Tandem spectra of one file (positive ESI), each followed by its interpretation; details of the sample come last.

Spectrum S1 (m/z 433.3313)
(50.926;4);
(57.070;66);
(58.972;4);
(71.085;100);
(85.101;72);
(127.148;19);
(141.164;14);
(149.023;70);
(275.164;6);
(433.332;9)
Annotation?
Composition C27H45O4+; not identified further. Likely class: Benzene and substituted derivatives. Confidence 1.00. Retention 5.8 min.
Peak formulas, by exact mass: 57.070 C4H9+; 71.085 C5H11+; 85.101 C6H13+; 127.148 C9H19+; 141.164 C10H21+; 149.023 C8H5O3+; 275.164 C17H23O3+; 433.332 C27H45O4+ precursor

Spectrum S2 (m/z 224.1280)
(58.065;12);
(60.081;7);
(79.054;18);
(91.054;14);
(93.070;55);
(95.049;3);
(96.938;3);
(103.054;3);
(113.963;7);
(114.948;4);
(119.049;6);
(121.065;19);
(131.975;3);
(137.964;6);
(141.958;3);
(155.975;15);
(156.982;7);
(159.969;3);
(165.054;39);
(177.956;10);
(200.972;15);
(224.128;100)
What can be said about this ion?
Composition C12H18NO3+; not identified further. Confidence 1.00. Retention 5.8 min.
Peak formulas, by exact mass: 58.065 C3H8N+; 60.081 C3H10N+; 79.054 C6H7+; 91.054 C7H7+; 93.070 C7H9+; 95.049 C6H7O+; 103.054 C8H7+; 119.049 C8H7O+; 121.065 C8H9O+; 165.054 C9H9O3+ (C3H9N lost); 224.128 C12H18NO3+ precursor

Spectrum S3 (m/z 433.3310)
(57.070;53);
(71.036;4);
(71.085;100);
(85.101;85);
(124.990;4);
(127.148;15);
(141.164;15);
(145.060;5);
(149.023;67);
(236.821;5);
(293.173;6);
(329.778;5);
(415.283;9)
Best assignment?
Composition C27H45O4+; not identified further. Confidence 1.00. Retention 6.0 min.
Peak formulas, by exact mass: 57.070 C4H9+; 71.085 C5H11+; 85.101 C6H13+; 127.148 C9H19+; 141.164 C10H21+; 149.023 C8H5O3+; 293.173 C17H25O4+

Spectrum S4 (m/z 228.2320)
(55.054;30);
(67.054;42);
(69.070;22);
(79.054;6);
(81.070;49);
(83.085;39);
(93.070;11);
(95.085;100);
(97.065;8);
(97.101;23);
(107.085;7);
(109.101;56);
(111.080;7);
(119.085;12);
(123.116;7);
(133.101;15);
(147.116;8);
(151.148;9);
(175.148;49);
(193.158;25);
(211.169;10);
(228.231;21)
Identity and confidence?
Composition C14H30NO+; not identified further. Confidence 0.97. Retention 5.9 min.
Peak formulas, by exact mass: 55.054 C4H7+; 67.054 C5H7+; 69.070 C5H9+; 79.054 C6H7+; 81.070 C6H9+; 83.085 C6H11+; 93.070 C7H9+; 95.085 C7H11+; 97.065 C6H9O+; 97.101 C7H13+; 107.085 C8H11+; 109.101 C8H13+; 111.080 C7H11O+; 123.116 C9H15+; 151.148 C11H19+ (C3H11NO lost); 228.231 C14H30NO+ precursor

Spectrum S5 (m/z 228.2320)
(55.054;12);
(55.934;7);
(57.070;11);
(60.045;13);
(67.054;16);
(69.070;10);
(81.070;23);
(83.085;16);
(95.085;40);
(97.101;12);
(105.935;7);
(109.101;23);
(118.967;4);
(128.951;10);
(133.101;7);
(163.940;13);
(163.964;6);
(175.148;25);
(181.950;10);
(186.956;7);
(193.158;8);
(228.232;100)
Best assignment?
Likely formula C14H29NO ([M+H]+, ion C14H30NO+). Confidence 0.93. Retention 6.1 min.
Possible structures for C14H29NO [M+H]+ (probability): 0.27 2-aminotetradec-3-en-1-ol, CCCCCCCCCCC=CC(N)CO; 0.73 other
Peak formulas, by exact mass: 55.054 C4H7+; 57.070 C4H9+; 60.045 C2H6NO+; 67.054 C5H7+; 69.070 C5H9+; 81.070 C6H9+; 83.085 C6H11+; 95.085 C7H11+; 97.101 C7H13+; 109.101 C8H13+; 228.232 C14H30NO+ precursor

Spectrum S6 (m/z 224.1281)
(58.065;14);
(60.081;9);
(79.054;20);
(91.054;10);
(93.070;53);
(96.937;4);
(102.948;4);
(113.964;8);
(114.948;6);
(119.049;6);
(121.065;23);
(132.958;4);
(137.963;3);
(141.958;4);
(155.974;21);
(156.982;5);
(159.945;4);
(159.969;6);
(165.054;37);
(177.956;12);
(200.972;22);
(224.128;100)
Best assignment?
Composition C12H18NO3+; not identified further. Confidence 1.00. Retention 5.9 min.
Peak formulas, by exact mass: 58.065 C3H8N+; 60.081 C3H10N+; 79.054 C6H7+; 91.054 C7H7+; 93.070 C7H9+; 119.049 C8H7O+; 121.065 C8H9O+; 165.054 C9H9O3+ (C3H9N lost); 224.128 C12H18NO3+ precursor

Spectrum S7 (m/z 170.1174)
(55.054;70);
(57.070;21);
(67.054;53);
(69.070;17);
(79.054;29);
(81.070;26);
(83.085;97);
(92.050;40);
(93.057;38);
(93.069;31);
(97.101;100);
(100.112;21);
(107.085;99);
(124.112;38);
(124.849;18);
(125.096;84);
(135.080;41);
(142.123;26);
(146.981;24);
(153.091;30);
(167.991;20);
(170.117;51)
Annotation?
Composition C9H16NO2+; not identified further. Confidence 1.00. Retention 5.8 min.
Peak formulas, by exact mass: 55.054 C4H7+; 57.070 C4H9+; 67.054 C5H7+; 69.070 C5H9+; 79.054 C6H7+ (C3H9NO2 lost); 81.070 C6H9+ (C3H7NO2 lost); 83.085 C6H11+ (C3H5NO2 lost); 92.050 C6H6N+ (C3H10O2 lost); 93.057 C6H7N+•; 93.069 C7H9+ (C2H7NO2 lost); 97.101 C7H13+ (C2H3NO2 lost); 100.112 C6H14N+ (C3H2O2 lost); 107.085 C8H11+ (CH5NO2 lost); 124.112 C8H14N+ (CH2O2 lost); 125.096 C8H13O+ (CH3NO lost); 135.080 C9H11O+ (H2O + NH3 lost); 142.123 C8H16NO+ (CO lost); 153.091 C9H13O2+ (NH3 lost); 170.117 C9H16NO2+ precursor

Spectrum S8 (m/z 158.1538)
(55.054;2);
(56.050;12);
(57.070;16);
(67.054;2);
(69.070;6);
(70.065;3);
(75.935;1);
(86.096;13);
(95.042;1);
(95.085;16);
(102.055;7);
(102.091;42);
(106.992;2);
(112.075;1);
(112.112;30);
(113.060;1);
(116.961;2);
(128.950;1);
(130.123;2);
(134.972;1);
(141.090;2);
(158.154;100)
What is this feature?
Likely formula C9H19NO ([M+H]+, ion C9H20NO+). Confidence 0.90. Retention 6.1 min.
Peak formulas, by exact mass: 55.054 C4H7+; 56.050 C3H6N+; 57.070 C4H9+; 67.054 C5H7+ (C4H13NO lost); 69.070 C5H9+ (C4H11NO lost); 70.065 C4H8N+ (C5H12O lost); 86.096 C5H12N+ (C4H8O lost); 95.085 C7H11+ (C2H9NO lost); 102.091 C5H12NO+ (C4H8 lost); 112.112 C7H14N+ (C2H6O lost); 130.123 C7H16NO+ (C2H4 lost); 158.154 C9H20NO+ precursor

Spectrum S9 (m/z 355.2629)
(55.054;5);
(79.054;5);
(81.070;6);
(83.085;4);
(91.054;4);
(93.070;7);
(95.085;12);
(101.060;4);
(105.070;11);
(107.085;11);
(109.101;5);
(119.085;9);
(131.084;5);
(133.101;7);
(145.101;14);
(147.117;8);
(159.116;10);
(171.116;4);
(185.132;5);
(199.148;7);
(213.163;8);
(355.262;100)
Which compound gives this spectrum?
Composition C24H35O2+; not identified further. Likely class: Steroids and steroid derivatives. Confidence 1.00. Retention 6.1 min.
Peak formulas, by exact mass: 55.054 C4H7+; 79.054 C6H7+; 81.070 C6H9+; 83.085 C6H11+; 91.054 C7H7+; 93.070 C7H9+; 95.085 C7H11+; 101.060 C5H9O2+; 105.070 C8H9+; 107.085 C8H11+; 109.101 C8H13+; 119.085 C9H11+; 131.084 C10H11+; 133.101 C10H13+; 145.101 C11H13+; 147.117 C11H15+; 159.116 C12H15+; 171.116 C13H15+; 185.132 C14H17+; 199.148 C15H19+; 213.163 C16H21+; 355.262 C24H35O2+ precursor

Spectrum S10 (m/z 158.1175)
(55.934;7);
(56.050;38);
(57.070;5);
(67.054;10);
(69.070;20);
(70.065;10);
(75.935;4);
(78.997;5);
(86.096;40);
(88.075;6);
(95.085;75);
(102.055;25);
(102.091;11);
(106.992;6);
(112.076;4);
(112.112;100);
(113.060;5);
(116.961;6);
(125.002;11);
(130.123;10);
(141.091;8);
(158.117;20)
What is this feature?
Composition C8H16NO2+; not identified further. Confidence 1.00. Retention 5.8 min.
Possible structures for C8H15NO2 [M+H]+ (probability): 0.13 2-aminooct-4-enoic acid, CCCC=CCC(N)C(=O)O; 0.03 2-amino-6-methylhept-5-enoic acid, CC(C)=CCCC(N)C(=O)O; 0.84 other
Peak formulas, by exact mass: 56.050 C3H6N+; 57.070 C4H9+; 67.054 C5H7+ (C3H9NO2 lost); 69.070 C5H9+ (C3H7NO2 lost); 70.065 C4H8N+ (C4H8O2 lost); 86.096 C5H12N+ (C3H4O2 lost); 88.075 C4H10NO+ (C4H6O lost); 95.085 C7H11+ (CH5NO2 lost); 102.055 C4H8NO2+ (C4H8 lost); 102.091 C5H12NO+ (C3H4O lost); 112.076 C6H10NO+ (C2H6O lost); 112.112 C7H14N+ (CH2O2 lost); 113.060 C6H9O2+ (C2H7N lost); 130.123 C7H16NO+ (CO lost); 141.091 C8H13O2+ (NH3 lost); 158.117 C8H16NO2+ precursor

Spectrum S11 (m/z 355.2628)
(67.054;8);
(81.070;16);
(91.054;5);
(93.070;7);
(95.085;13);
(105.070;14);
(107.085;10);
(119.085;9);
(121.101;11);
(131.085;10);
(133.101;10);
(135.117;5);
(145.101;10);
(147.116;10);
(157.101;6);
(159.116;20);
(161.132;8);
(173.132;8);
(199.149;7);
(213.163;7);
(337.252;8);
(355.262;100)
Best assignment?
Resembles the [M+H-H2O]+ spectrum of 9-acetyl-17-hydroxy-10,14-dimethyl-20-oxahexacyclo[11.9.0.0<2,10>.0<4,9>.0<14, 19>.0<19,21>]docosane (CC(=O)C12CCCCC1CC1C3CC4OC45CC(O)CCC5(C)C3CCC12C, m/z 369.2788); the precursor differs by -CH2. Ion formula C24H35O2+. The link is tentative. Retention 5.7 min.
Peak formulas, by exact mass: 67.054 C5H7+; 81.070 C6H9+; 91.054 C7H7+; 93.070 C7H9+; 95.085 C7H11+; 105.070 C8H9+; 107.085 C8H11+; 119.085 C9H11+; 121.101 C9H13+; 131.085 C10H11+; 133.101 C10H13+; 135.117 C10H15+; 145.101 C11H13+; 147.116 C11H15+; 157.101 C12H13+; 159.116 C12H15+; 161.132 C12H17+; 173.132 C13H17+; 213.163 C16H21+; 337.252 C24H33O+ (H2O lost); 355.262 C24H35O2+ precursor

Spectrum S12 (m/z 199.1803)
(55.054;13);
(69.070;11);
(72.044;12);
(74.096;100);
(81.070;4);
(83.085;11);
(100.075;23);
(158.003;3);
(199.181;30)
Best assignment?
Likely formula C11H22N2O ([M+H]+, ion C11H23N2O+). Confidence 0.96. Retention 5.9 min.
Possible structures for C11H22N2O [M+H]+ (probability): 0.20 3-cyclohexyl-1,1-diethylurea, CCN(CC)C(=O)NC1CCCCC1; 0.80 other
Peak formulas, by exact mass: 55.054 C4H7+; 69.070 C5H9+; 72.044 C3H6NO+; 74.096 C4H12N+; 81.070 C6H9+; 83.085 C6H11+; 100.075 C5H10NO+ (C6H13N lost); 199.181 C11H23N2O+ precursor

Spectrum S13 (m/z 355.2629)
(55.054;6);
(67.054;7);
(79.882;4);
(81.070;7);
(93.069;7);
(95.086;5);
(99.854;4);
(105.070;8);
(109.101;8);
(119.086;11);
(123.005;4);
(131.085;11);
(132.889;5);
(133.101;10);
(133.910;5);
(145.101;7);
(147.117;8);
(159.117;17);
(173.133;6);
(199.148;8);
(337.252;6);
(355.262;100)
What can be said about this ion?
Composition C24H35O2+; not identified further. Likely class: Steroids and steroid derivatives. May be an in-source fragment. Confidence 0.99. Retention 5.8 min.
Peak formulas, by exact mass: 55.054 C4H7+; 67.054 C5H7+; 81.070 C6H9+; 93.069 C7H9+; 95.086 C7H11+; 105.070 C8H9+; 109.101 C8H13+; 119.086 C9H11+; 131.085 C10H11+; 133.101 C10H13+; 145.101 C11H13+; 147.117 C11H15+; 159.117 C12H15+; 173.133 C13H17+; 199.148 C15H19+; 337.252 C24H33O+ (H2O lost); 355.262 C24H35O2+ precursor

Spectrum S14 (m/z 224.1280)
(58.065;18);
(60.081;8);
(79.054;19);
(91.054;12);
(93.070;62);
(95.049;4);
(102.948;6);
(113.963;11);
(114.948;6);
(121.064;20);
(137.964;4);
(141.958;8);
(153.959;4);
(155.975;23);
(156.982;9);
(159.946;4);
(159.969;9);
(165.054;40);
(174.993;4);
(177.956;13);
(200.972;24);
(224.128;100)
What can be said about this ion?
Composition C12H18NO3+; not identified further. Confidence 1.00. Retention 6.0 min.
Peak formulas, by exact mass: 58.065 C3H8N+; 60.081 C3H10N+; 79.054 C6H7+; 91.054 C7H7+; 93.070 C7H9+; 95.049 C6H7O+; 121.064 C8H9O+; 165.054 C9H9O3+ (C3H9N lost); 224.128 C12H18NO3+ precursor

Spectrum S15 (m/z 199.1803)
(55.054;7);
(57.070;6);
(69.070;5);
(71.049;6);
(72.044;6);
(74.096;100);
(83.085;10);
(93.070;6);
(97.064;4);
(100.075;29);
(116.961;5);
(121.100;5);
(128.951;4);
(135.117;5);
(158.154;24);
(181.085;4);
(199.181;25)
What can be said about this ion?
Likely formula C11H22N2O ([M+H]+, ion C11H23N2O+). Likely class: Organic carbonic acids and derivatives. Confidence 0.93. Retention 6.0 min.
Possible structures for C11H22N2O [M+H]+ (probability): 0.20 3-cyclohexyl-1,1-diethylurea, CCN(CC)C(=O)NC1CCCCC1; 0.80 other
Peak formulas, by exact mass: 55.054 C4H7+; 57.070 C4H9+; 69.070 C5H9+; 71.049 C4H7O+; 72.044 C3H6NO+; 74.096 C4H12N+; 83.085 C6H11+; 93.070 C7H9+; 100.075 C5H10NO+ (C6H13N lost); 121.100 C9H13+ (C2H10N2O lost); 135.117 C10H15+ (CH8N2O lost); 158.154 C9H20NO+ (C2H3N lost); 199.181 C11H23N2O+ precursor

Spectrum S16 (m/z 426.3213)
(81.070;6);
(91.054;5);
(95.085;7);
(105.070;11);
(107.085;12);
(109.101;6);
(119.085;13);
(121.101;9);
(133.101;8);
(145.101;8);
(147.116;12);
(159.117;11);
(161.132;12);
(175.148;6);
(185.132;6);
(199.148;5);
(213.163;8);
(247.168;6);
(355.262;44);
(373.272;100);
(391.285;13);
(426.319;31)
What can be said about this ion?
C24H40O5, [M+NH4]+: cholic acid or an isomer (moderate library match). CC(CCC(=O)O)C1CCC2C3C(O)CC4CC(O)CCC4(C)C3CC(O)C12C. Belongs to Steroids and steroid derivatives. Retention 6.1 min.
Peak formulas, by exact mass: 81.070 C6H9+; 91.054 C7H7+; 95.085 C7H11+; 105.070 C8H9+; 107.085 C8H11+; 109.101 C8H13+; 119.085 C9H11+; 121.101 C9H13+; 133.101 C10H13+; 145.101 C11H13+; 147.116 C11H15+; 159.117 C12H15+; 161.132 C12H17+; 185.132 C14H17+; 199.148 C15H19+; 213.163 C16H21+; 355.262 C24H35O2+ (H9NO3 lost); 373.272 C24H37O3+ (2 H2O + NH3 lost); 426.319 C24H44NO5+ precursor

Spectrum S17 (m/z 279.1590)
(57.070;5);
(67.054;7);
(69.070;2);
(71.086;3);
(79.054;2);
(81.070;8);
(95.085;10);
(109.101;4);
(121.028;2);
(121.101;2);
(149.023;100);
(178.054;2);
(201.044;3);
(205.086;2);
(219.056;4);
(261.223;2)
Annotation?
Formula C16H22O4, ion [M+H]+. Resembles Dibutyl phthalate (C(C)CCOC(=O)c1ccccc1C(=O)OCCCC) but not peak for peak; possibly an isomer. Compound class: Benzenoids / Benzene and substituted derivatives. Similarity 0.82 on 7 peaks. Retention 5.9 min.
Peak formulas, by exact mass: 57.070 C4H9+; 67.054 C5H7+; 69.070 C5H9+; 79.054 C6H7+; 81.070 C6H9+; 95.085 C7H11+; 109.101 C8H13+; 121.028 C7H5O2+; 121.101 C9H13+; 149.023 C8H5O3+

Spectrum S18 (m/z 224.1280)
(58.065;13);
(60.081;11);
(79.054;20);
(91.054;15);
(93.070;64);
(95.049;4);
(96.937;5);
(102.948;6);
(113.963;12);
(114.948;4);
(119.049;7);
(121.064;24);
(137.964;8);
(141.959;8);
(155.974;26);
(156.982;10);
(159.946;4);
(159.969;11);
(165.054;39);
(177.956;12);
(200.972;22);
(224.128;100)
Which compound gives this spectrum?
Composition C12H18NO3+; not identified further. Confidence 1.00. Retention 6.1 min.
Peak formulas, by exact mass: 58.065 C3H8N+; 60.081 C3H10N+; 79.054 C6H7+; 91.054 C7H7+; 93.070 C7H9+; 95.049 C6H7O+; 119.049 C8H7O+; 121.064 C8H9O+; 165.054 C9H9O3+ (C3H9N lost); 224.128 C12H18NO3+ precursor

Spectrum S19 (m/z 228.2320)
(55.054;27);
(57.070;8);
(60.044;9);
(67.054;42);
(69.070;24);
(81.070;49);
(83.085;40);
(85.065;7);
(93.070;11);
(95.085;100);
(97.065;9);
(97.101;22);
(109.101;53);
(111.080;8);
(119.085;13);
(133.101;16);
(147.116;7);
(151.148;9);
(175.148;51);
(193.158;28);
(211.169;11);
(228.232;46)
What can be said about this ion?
Composition C14H30NO+; not identified further. Confidence 0.97. Retention 6.0 min.
Peak formulas, by exact mass: 55.054 C4H7+; 57.070 C4H9+; 60.044 C2H6NO+; 67.054 C5H7+; 69.070 C5H9+; 81.070 C6H9+; 83.085 C6H11+; 85.065 C5H9O+; 93.070 C7H9+; 95.085 C7H11+; 97.065 C6H9O+; 97.101 C7H13+; 109.101 C8H13+; 111.080 C7H11O+; 151.148 C11H19+ (C3H11NO lost); 228.232 C14H30NO+ precursor

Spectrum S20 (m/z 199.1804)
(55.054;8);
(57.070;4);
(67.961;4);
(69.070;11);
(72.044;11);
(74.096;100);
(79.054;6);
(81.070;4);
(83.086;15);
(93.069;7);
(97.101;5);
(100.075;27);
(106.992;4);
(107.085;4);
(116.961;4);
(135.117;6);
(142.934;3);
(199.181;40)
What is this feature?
Likely formula C11H22N2O ([M+H]+, ion C11H23N2O+). Likely class: Organic carbonic acids and derivatives. Confidence 0.93. Retention 5.8 min.
Possible structures for C11H22N2O [M+H]+ (probability): 0.20 3-cyclohexyl-1,1-diethylurea, CCN(CC)C(=O)NC1CCCCC1; 0.80 other
Peak formulas, by exact mass: 55.054 C4H7+; 57.070 C4H9+; 69.070 C5H9+; 72.044 C3H6NO+; 74.096 C4H12N+; 79.054 C6H7+; 83.086 C6H11+; 93.069 C7H9+; 97.101 C7H13+; 100.075 C5H10NO+ (C6H13N lost); 107.085 C8H11+ (C3H12N2O lost); 135.117 C10H15+ (CH8N2O lost); 199.181 C11H23N2O+ precursor

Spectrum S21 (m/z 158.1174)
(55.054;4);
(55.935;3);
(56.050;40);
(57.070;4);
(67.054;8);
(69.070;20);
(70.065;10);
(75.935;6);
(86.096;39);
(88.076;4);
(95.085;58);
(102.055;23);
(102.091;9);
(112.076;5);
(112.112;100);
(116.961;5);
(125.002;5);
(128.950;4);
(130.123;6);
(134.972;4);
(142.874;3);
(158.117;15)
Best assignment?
Composition C8H16NO2+; not identified further. Confidence 1.00. Retention 5.9 min.
Possible structures for C8H15NO2 [M+H]+ (probability): 0.13 2-aminooct-4-enoic acid, CCCC=CCC(N)C(=O)O; 0.03 2-amino-6-methylhept-5-enoic acid, CC(C)=CCCC(N)C(=O)O; 0.84 other
Peak formulas, by exact mass: 55.054 C4H7+; 56.050 C3H6N+; 67.054 C5H7+ (C3H9NO2 lost); 69.070 C5H9+ (C3H7NO2 lost); 70.065 C4H8N+ (C4H8O2 lost); 86.096 C5H12N+ (C3H4O2 lost); 88.076 C4H10NO+ (C4H6O lost); 95.085 C7H11+ (CH5NO2 lost); 102.055 C4H8NO2+ (C4H8 lost); 102.091 C5H12NO+ (C3H4O lost); 112.076 C6H10NO+ (C2H6O lost); 112.112 C7H14N+ (CH2O2 lost); 130.123 C7H16NO+ (CO lost); 158.117 C8H16NO2+ precursor

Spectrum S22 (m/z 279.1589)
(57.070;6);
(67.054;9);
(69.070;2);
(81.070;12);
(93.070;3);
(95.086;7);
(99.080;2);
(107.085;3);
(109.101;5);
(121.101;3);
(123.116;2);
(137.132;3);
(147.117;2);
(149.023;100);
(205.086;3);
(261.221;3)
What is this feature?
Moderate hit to Dibutyl phthalate, CCCCOC(=O)c1ccccc1C(=O)OCCCC; C16H22O4 as [M+H]+. The formula is firmer than the structure. Compound class: Benzenoids / Benzene and substituted derivatives. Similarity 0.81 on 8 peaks. Retention 5.8 min.
Peak formulas, by exact mass: 57.070 C4H9+; 67.054 C5H7+; 69.070 C5H9+; 81.070 C6H9+; 95.086 C7H11+; 109.101 C8H13+; 121.101 C9H13+; 123.116 C9H15+; 149.023 C8H5O3+

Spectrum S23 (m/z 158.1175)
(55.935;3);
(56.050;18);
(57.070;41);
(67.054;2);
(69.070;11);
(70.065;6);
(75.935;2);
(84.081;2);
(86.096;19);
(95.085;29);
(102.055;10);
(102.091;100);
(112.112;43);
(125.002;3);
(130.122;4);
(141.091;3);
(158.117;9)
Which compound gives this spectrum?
Likely formula C8H15NO2 ([M+H]+, ion C8H16NO2+). Confidence 0.84. Retention 6.0 min.
Peak formulas, by exact mass: 56.050 C3H6N+; 57.070 C4H9+; 69.070 C5H9+ (C3H7NO2 lost); 70.065 C4H8N+ (C4H8O2 lost); 86.096 C5H12N+ (C3H4O2 lost); 95.085 C7H11+ (CH5NO2 lost); 102.055 C4H8NO2+ (C4H8 lost); 102.091 C5H12NO+ (C3H4O lost); 112.112 C7H14N+ (CH2O2 lost); 130.122 C7H16NO+ (CO lost); 158.117 C8H16NO2+ precursor

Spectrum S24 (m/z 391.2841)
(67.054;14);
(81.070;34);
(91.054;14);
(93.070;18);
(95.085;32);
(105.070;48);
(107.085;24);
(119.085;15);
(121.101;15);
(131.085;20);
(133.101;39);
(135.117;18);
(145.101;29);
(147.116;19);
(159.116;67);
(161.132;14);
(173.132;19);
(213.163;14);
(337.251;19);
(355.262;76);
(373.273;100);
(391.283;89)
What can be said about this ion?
Likely formula C24H38O4 ([M+H]+, ion C24H39O4+). Likely class: Steroids and steroid derivatives. Confidence 0.80. Retention 5.8 min.
Possible structures for C24H38O4 [M+H]+ (probability): 0.09 CC(CCC(=O)O)C1CCC2C3CC(=O)C4CC(O)CCC4(C)C3CCC12C; 0.05 3beta,7beta-Dihydroxychol-5-en-24-oic Acid, CC(CCC(=O)O)C1CCC2C3C(O)C=C4CC(O)CCC4(C)C3CCC12C; 0.86 other
Peak formulas, by exact mass: 67.054 C5H7+; 81.070 C6H9+; 91.054 C7H7+; 93.070 C7H9+; 95.085 C7H11+; 105.070 C8H9+; 107.085 C8H11+; 119.085 C9H11+; 121.101 C9H13+; 131.085 C10H11+; 133.101 C10H13+; 135.117 C10H15+; 145.101 C11H13+; 147.116 C11H15+; 159.116 C12H15+; 161.132 C12H17+; 173.132 C13H17+; 213.163 C16H21+; 337.251 C24H33O+ (3 H2O lost); 355.262 C24H35O2+ (2 H2O lost); 373.273 C24H37O3+ (H2O lost); 391.283 C24H39O4+ precursor

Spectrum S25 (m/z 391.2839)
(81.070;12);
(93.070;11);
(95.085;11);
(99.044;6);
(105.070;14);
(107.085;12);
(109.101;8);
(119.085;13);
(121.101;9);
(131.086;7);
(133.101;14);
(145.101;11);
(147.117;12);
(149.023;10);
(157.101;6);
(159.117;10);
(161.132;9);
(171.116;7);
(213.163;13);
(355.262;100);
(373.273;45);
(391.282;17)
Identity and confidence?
Composition C24H39O4+; not identified further. Confidence 1.00. Retention 6.1 min.
Peak formulas, by exact mass: 81.070 C6H9+; 93.070 C7H9+; 95.085 C7H11+; 99.044 C5H7O2+; 105.070 C8H9+; 107.085 C8H11+; 109.101 C8H13+; 119.085 C9H11+; 121.101 C9H13+; 131.086 C10H11+; 133.101 C10H13+; 145.101 C11H13+; 147.117 C11H15+; 149.023 C8H5O3+; 157.101 C12H13+; 159.117 C12H15+; 161.132 C12H17+; 171.116 C13H15+; 213.163 C16H21+; 355.262 C24H35O2+ (2 H2O lost); 373.273 C24H37O3+ (H2O lost); 391.282 C24H39O4+ precursor

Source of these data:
Organism or sample type: Mus musculus
MS platform: Q Exactive
Title: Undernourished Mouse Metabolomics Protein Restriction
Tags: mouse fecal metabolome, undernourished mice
